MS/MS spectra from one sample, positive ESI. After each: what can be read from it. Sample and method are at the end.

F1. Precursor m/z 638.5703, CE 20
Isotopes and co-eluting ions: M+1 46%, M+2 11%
strong (>30%): 337.2758 [C21H37O3+] 341.3021 [C21H41O3+] 603.5369 [C39H71O4+]
medium (5-30%): 109.1068 137.1332 [C10H17+] 263.2389 [C18H31O+] 282.2725 338.2774 340.3664 342.3045 604.5369 [C38H70NO4+] 622.5908 622.6210 625.2435
-> Level 3: DG 18:0_18:2 | C39H72O5 | [M+NH4]+. RT = 5.6 min

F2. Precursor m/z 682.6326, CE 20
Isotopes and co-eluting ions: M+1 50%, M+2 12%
strong (>30%): 262.2540 [C18H32N+] 280.2633 [C18H34NO+] 664.6227 [C42H82NO4+] 665.6252 682.6367 [C42H84NO5+ precursor]
medium (5-30%): 245.2253 [C18H29+] 263.2408 263.2609 280.2501 281.2687 298.2741 [C18H36NO2+] 384.3834 [C24H50NO2+] 646.6113 [C42H80NO3+] 666.6152
-> Likely formula C42H83NO5 ([M+H]+, ion C42H84NO5+). Class: Sphingolipids. Confidence 0.96. RT = 5.7 min

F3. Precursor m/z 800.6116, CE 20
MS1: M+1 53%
strong (>30%): 659.5987 [C43H79O4+] 660.5978
medium (5-30%): 661.5926
weak (<5%): 263.2353 306.2832 800.6194 [C45H87NO8P+ precursor]
-> Level 3: PE 40:2 | C45H86NO8P | [M+H]+. Only the total of carbons and double bonds is known. RT = 5.6 min

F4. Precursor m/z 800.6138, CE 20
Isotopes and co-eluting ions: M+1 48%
strong (>30%): 659.5981 [C43H79O4+] 660.6031
medium (5-30%): 661.5869 [C39H82O5P+] 800.6190 [C45H87NO8P+ precursor]
weak (<5%): 105.0675 109.1048 111.1193 660.5564 [C41H74NO5+] 661.5566 661.6204
-> PE 40:2, C45H86NO8P, [M+H]+; phosphatidylethanolamine by its class-specific fragments. Sum composition; the individual chains are not resolved. RT = 5.6 min

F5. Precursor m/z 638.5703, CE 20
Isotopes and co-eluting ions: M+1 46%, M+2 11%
strong (>30%): 337.2741 [C21H37O3+] 341.3048 [C21H41O3+] 603.5387 [C39H71O4+]
medium (5-30%): 105.0655 109.1032 267.2614 338.2658 [C20H36NO3+] 338.2839 [C24H36N+] 342.2964 [C20H40NO3+] 342.3128 603.5100 604.5374
weak (<5%): 263.2386 [C18H31O+] 339.2776
-> [M+NH4]+ of DG 18:0_18:2, C39H72O5 (rule-based lipid annotation). Chain lengths come from the fragments; sn-positions and double-bond positions are open. RT = 5.6 min

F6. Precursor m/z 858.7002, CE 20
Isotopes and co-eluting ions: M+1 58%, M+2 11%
strong (>30%): 280.2650 [C18H34NO+] 678.6405 [C43H84NO4+] 679.6454 696.6501 [C43H86NO5+] 697.6567
medium (5-30%): 108.0841 136.1216 262.2531 [C18H32N+] 398.4051 441.4242 644.6337 [C43H82NO2+] 660.6130 [C39H82NO6+] 680.6607 [C43H86NO4+] 842.6755 [C48H92NO10+]
-> Likely formula C49H95NO10 ([M+H]+, ion C49H96NO10+). Class: Sphingolipids. Confidence 0.95. RT = 5.6 min

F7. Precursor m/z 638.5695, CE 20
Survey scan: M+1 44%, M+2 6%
strong (>30%): 282.2780 [C18H36NO+] 300.2925 [C18H38NO2+] 337.2758 [C21H37O3+] 341.2955 341.3074 603.5353 [C39H71O4+] 622.6089
medium (5-30%): 264.2669 [C18H34N+] 265.2523 [C18H33O+] 340.3552 [C22H46NO+] 342.3124 604.5188 604.5500 605.5259
-> Ion formula C39H76NO5+; adduct and structure open. Class: Glycerolipids. Confidence 0.98. RT = 5.6 min

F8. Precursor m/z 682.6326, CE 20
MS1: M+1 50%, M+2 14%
strong (>30%): 262.2536 [C18H32N+] 280.2642 [C18H34NO+] 664.6215 [C42H82NO4+] 665.6309 682.6357 [C42H84NO5+ precursor]
medium (5-30%): 262.2402 [C14H32NO3+] 263.2409 298.2724 [C18H36NO2+] 384.3836 [C24H50NO2+] 646.6107 [C42H80NO3+] 647.6106 666.6304
weak (<5%): 316.2885 628.5956 [C42H78NO2+]
-> Likely formula C42H83NO5 ([M+H]+, ion C42H84NO5+). Class: Sphingolipids. Confidence 0.98. RT = 5.7 min

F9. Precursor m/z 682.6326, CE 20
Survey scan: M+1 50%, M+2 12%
strong (>30%): 262.2534 [C18H32N+] 280.2616 [C18H34NO+] 664.6258 [C42H82NO4+] 665.6296 682.6293 [C42H84NO5+ precursor]
medium (5-30%): 263.2365 [C18H31O+] 263.2522 281.2627 298.2720 [C18H36NO2+] 384.3867 [C24H50NO2+] 646.6087 [C42H80NO3+] 647.6207 666.6365
weak (<5%): 109.1003 [C8H13+]
-> Likely formula C42H83NO5 ([M+H]+, ion C42H84NO5+). Class: Sphingolipids. Confidence 0.99. RT = 5.7 min

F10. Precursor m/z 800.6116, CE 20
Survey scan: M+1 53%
strong (>30%): 659.5900 660.5961
medium (5-30%): 661.5994 662.6300
weak (<5%): 133.0969 153.1262 319.2662 [C21H35O2+] 323.3313
-> Lipid: PE 40:2 (C45H86NO8P, [M+H]+). RT = 5.6 min

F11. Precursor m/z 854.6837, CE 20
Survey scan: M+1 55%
strong (>30%): 135.1165 [C10H15+] 303.2287 [C20H31O2+] 369.2428 [C24H33O3+] 371.2545 [C24H35O3+] 387.2549 [C24H35O4+] 388.2501 [C23H34NO4+] 389.2699 [C24H37O4+] 395.3675 [C29H47+] 397.3833 [C29H49+] 398.3825 [C28H48N+] 405.2650 [C24H37O5+] 407.2782 [C24H39O5+]
medium (5-30%): 159.1141 423.2726
-> Ion formula C53H92NO7+; adduct and structure open. Class: Steroids and steroid derivatives. Confidence 0.92. RT = 5.6 min

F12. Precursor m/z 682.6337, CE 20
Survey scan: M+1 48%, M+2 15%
strong (>30%): 262.2536 [C18H32N+] 664.6248 [C42H82NO4+] 665.6246
medium (5-30%): 263.2577 280.2641 [C18H34NO+] 281.2685 298.2599 298.2809 646.6134 [C42H80NO3+] 647.6180 665.6452 666.6221 682.6428
weak (<5%): 268.2524
-> Likely formula C42H83NO5 ([M+H]+, ion C42H84NO5+). Class: Sphingolipids. Confidence 0.97. RT = 5.7 min

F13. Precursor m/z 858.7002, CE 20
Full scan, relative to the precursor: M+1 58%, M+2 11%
strong (>30%): 678.6425 [C43H84NO4+] 696.6539 [C43H86NO5+] 697.6536 [C47H85O3+]
medium (5-30%): 262.2511 [C18H32N+] 262.2622 263.2388 [C18H31O+] 280.2657 [C18H34NO+] 316.2782 632.6417 660.6090 [C39H82NO6+] 679.5883 [C42H79O6+] 679.6637 [C44H87O4+] 680.6449 698.6417 [C46H84NO3+]
-> Likely formula C49H95NO10 ([M+H]+, ion C49H96NO10+). Confidence 0.92. RT = 5.6 min

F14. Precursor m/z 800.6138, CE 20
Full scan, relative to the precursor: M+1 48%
strong (>30%): 659.5933 [C43H79O4+] 660.5969
medium (5-30%): 661.5976
weak (<5%): 109.0987 263.2340 661.6305 800.6164 [C45H87NO8P+ precursor]
-> PE 40:2, C45H86NO8P, [M+H]+; phosphatidylethanolamine by its class-specific fragments. Sum composition; the individual chains are not resolved. RT = 5.6 min

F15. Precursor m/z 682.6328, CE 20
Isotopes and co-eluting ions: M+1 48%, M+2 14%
strong (>30%): 262.2528 [C18H32N+] 280.2628 [C18H34NO+] 664.6214 [C42H82NO4+] 665.6276 682.6323 [C42H84NO5+ precursor]
medium (5-30%): 263.2302 263.2569 281.2659 298.2721 [C18H36NO2+] 384.3885 646.6100 [C42H80NO3+] 647.6119 665.5851 666.6365
-> Likely formula C42H83NO5 ([M+H]+, ion C42H84NO5+). Class: Sphingolipids. Confidence 0.98. RT = 5.7 min

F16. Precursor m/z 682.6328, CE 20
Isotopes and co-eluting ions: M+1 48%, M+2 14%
strong (>30%): 262.2543 [C18H32N+] 280.2637 [C18H34NO+] 664.6234 [C42H82NO4+] 665.6249 682.6331 [C42H84NO5+ precursor]
medium (5-30%): 245.2258 [C18H29+] 263.2541 281.2660 298.2734 [C18H36NO2+] 646.6163 [C42H80NO3+] 647.6111 666.6304
weak (<5%): 263.2390 [C18H31O+] 384.3838 [C24H50NO2+]
-> Likely formula C42H83NO5 ([M+H]+, ion C42H84NO5+). Class: Sphingolipids. Confidence 0.98. RT = 5.7 min

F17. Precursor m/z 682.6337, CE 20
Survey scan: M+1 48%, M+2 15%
strong (>30%): 262.2506 [C18H32N+] 280.2624 [C18H34NO+] 664.6219 [C42H82NO4+] 665.6283
medium (5-30%): 250.2550 [C17H32N+] 262.2633 298.2616 298.2800 316.2832 [C18H38NO3+] 384.3815 [C24H50NO2+] 646.5739 646.6031 666.6362 682.6261
-> Likely formula C42H83NO5 ([M+H]+, ion C42H84NO5+). Confidence 0.97. RT = 5.7 min

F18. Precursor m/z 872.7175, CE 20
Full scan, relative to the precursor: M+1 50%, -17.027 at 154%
strong (>30%): 593.2715 692.6548 [C44H86NO4+] 693.6665 710.6655 [C44H88NO5+] 711.6689 [C48H87O3+]
medium (5-30%): 245.2322 262.2560 280.2682 298.2739 [C18H36NO2+] 533.2560 592.2677 594.2921 674.6460 [C44H84NO3+] 687.6291
-> Likely formula C50H97NO10 ([M+H]+, ion C50H98NO10+). Class: Sphingolipids. Confidence 0.95. RT = 5.7 min

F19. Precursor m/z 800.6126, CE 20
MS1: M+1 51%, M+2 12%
strong (>30%): 659.5938 [C43H79O4+] 660.5977
medium (5-30%): 661.6144 [C43H81O4+]
weak (<5%): 306.2799 323.3300 661.5895 [C39H82O5P+]
-> Lipid: PE 40:2 (C45H86NO8P, [M+H]+). Sum composition; the individual chains are not resolved. RT = 5.6 min

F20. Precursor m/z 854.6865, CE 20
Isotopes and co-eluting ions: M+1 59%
strong (>30%): 369.2396 [C24H33O3+] 387.2538 [C24H35O4+] 397.3815 [C29H49+] 398.3874 405.2649 [C24H37O5+]
medium (5-30%): 161.1325 [C12H17+] 173.1349 303.2323 [C20H31O2+] 351.2198 388.2602 389.2717 395.3688 [C29H47+] 406.2625 [C23H36NO5+] 407.2731 [C31H35+]
-> Ion formula C53H92NO7+; adduct and structure open. Confidence 0.92. RT = 5.7 min

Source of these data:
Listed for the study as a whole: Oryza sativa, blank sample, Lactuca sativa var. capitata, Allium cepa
Mass spectrometer: Waters Xevo G2 Q-Tof
Run details: tissue: leaf, stem; organism: Citrullus lanatus subsp. Vulgaris; cultivar: sugar moon
Data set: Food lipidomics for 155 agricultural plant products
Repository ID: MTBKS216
